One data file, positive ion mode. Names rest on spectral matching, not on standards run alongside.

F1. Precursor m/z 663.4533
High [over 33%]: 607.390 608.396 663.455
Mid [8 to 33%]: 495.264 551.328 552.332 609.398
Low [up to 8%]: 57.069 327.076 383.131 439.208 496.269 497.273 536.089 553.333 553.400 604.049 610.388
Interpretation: [M+H]+ of C42H63O4P. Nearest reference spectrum Tris(2,4-di-tert-butylphenyl)phosphate, CC(C)(C)c1ccc(OP(=O)(Oc2ccc(C(C)(C)C)cc2C(C)(C)C)Oc2ccc(C(C)(C)C)cc2C(C)(C)C)c(C(C)(C)C)c1; the fit is partial, so an isomer is as likely. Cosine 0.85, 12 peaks. Retention 3.7 min.
Peak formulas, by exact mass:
  495.264 C30H40O4P+
  551.328 C34H48O4P+
  607.390 C38H56O4P+ loss of C4H8
  663.455 precursor

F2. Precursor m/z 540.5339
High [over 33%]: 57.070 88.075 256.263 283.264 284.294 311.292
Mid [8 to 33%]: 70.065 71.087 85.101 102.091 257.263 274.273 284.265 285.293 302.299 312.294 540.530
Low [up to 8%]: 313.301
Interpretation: The ion is C34H70NO3+. Retention 3.5 min.
Peak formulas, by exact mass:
  57.070 C4H9+
  70.065 C4H8N+
  71.087 C5H11+
  85.101 C6H13+
  88.075 C4H10NO+
  102.091 C5H12NO+
  256.263 C16H34NO+
  274.273 C16H36NO2+
  283.264 C18H35O2+
  284.294 C18H38NO+
  311.292 C20H39O2+
  540.530 precursor

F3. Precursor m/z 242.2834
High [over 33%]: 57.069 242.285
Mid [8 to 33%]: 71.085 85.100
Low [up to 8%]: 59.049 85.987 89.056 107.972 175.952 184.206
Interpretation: The ion is C16H36N+. Retention 2.7 min.
Peak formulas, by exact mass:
  57.069 C4H9+
  71.085 C5H11+
  85.100 C6H13+
  184.206 C12H26N+ loss of C4H10
  242.285 precursor

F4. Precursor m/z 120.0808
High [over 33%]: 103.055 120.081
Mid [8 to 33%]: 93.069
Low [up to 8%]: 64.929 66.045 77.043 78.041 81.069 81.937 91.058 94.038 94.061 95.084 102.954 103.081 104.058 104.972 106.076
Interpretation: The ion is C8H10N+. Retention 1.6 min.
Peak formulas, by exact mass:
  81.069 C6H9+ loss of C2HN
  93.069 C7H9+ loss of HCN
  103.055 C8H7+ loss of NH3
  120.081 precursor

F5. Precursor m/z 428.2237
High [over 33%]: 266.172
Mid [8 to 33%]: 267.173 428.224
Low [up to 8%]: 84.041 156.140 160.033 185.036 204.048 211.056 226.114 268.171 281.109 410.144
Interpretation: No annotation. Retention 1.6 min.

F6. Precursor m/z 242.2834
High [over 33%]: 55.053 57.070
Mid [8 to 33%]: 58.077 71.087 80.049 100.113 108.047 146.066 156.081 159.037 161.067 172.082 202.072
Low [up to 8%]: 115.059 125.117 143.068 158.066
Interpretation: The ion is C16H36N+. Retention 3.9 min.
Peak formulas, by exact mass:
  55.053 C4H7+
  57.070 C4H9+
  71.087 C5H11+
  100.113 C6H14N+

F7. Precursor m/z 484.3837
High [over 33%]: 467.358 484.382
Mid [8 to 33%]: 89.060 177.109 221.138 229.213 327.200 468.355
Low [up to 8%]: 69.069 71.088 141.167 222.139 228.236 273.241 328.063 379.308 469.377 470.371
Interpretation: The ion is C24H54NO8+. Retention 2.3 min.
Peak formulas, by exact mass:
  69.069 C5H9+
  89.060 C4H9O2+
  221.138 C10H21O5+
  327.200 C14H31O8+
  467.358 C24H51O8+ loss of NH3
  468.355 C23H50NO8+ loss of CH4
  484.382 precursor

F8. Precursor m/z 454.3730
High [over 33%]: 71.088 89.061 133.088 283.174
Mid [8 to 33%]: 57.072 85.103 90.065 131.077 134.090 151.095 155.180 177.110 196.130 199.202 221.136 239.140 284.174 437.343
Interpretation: The ion is C23H52NO7+. Retention 2.5 min.
Peak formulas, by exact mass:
  89.061 C4H9O2+
  151.095 C6H15O4+
  155.180 C11H23+
  177.110 C8H17O4+
  221.136 C10H21O5+
  283.174 C12H27O7+
  437.343 C23H49O7+ loss of NH3

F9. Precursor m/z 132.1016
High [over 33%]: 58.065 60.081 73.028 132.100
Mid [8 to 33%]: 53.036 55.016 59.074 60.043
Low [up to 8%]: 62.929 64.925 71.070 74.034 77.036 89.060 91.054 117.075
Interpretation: The ion is C6H14NO2+. Retention 2.6 min.
Chance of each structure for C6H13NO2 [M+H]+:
  44% Beta-alanine betaine, C[N+](C)(C)CCC(=O)[O-]
  56% something else
Peak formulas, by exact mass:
  58.065 C3H8N+ loss of C3H6O2
  60.043 C2H6NO+ loss of C4H8O
  60.081 C3H10N+ loss of C3H4O2
  73.028 C3H5O2+ loss of C3H9N
  89.060 C4H9O2+ loss of C2H5N
  132.100 precursor

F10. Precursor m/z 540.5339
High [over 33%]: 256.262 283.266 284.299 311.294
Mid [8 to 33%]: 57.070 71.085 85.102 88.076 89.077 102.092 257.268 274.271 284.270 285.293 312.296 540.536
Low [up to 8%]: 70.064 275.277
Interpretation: The ion is C34H70NO3+. Retention 3.9 min.
Peak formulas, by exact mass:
  57.070 C4H9+
  70.064 C4H8N+
  71.085 C5H11+
  85.102 C6H13+
  88.076 C4H10NO+
  102.092 C5H12NO+
  256.262 C16H34NO+
  274.271 C16H36NO2+
  311.294 C20H39O2+
  540.536 precursor

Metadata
Species: Antarctic bacteria
Instrument: Agilent QTOF
Study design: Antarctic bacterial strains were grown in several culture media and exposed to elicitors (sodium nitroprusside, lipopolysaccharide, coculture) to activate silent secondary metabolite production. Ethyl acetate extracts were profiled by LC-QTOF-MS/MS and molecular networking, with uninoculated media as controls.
Run details: medium: CGA; treatment: sodium nitroprusside (SNP)
Title: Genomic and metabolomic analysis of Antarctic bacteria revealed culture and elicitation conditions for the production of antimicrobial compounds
Tags: Metabolome, Antarctic, Bacteria
